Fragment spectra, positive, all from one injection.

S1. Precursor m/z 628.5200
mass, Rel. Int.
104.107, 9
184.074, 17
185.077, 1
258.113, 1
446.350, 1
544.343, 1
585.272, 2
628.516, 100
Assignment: Unassigned. tR 25.3 min.

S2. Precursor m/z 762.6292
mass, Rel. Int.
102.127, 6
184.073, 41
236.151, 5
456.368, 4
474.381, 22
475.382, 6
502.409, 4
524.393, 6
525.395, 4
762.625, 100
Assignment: Unassigned. tR 28.7 min.

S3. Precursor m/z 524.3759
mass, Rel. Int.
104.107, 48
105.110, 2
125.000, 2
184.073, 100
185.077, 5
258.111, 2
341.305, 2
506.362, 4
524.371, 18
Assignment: Level 3: LPC 18:0 | C26H54NO7P | [M+H]+. tR 25.5 min.
Annotated peaks: 104.107: C5H14NO+; 184.073: C5H15NO4P+; 524.371: C26H55NO7P+ precursor

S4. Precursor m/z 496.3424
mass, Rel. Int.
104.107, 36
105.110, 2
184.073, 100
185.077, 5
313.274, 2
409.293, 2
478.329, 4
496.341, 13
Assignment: Level 3: LPC 16:0 | C24H50NO7P | [M+H]+. The spectrum gives chain length, not branching or attachment site. tR 24.6 min.
Annotated peaks: 104.107: C5H14NO+; 184.073: C5H15NO4P+; 496.341: C24H51NO7P+ precursor

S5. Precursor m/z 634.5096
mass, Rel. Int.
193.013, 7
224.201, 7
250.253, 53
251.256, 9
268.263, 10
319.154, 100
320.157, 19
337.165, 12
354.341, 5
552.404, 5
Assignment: Composition C38H68NO6+; not identified further. Class: Benzene and substituted derivatives. tR 31.0 min.
Annotated peaks: 193.013: C9H5O5+; 224.201: C14H26NO+; 250.253: C17H32N+; 268.263: C17H34NO+; 319.154: C18H23O5+; 337.165: C18H25O6+

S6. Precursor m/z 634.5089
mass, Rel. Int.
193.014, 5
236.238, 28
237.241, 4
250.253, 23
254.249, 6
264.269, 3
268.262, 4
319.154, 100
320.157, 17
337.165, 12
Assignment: Composition C38H68NO6+; not identified further. Class: Benzene and substituted derivatives. tR 31.1 min.
Annotated peaks: 193.014: C9H5O5+; 236.238: C16H30N+; 250.253: C17H32N+; 319.154: C18H23O5+; 337.165: C18H25O6+

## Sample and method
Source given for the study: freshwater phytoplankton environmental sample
Mass spectrometer: impact
Run details: method: C18 reversed-phase, ESI positive, Bruker Impact HD QTOF; extract: 75% methanol in water; material: plankton net biomass from pond surface water; setting: eutrophic fishpond
Study: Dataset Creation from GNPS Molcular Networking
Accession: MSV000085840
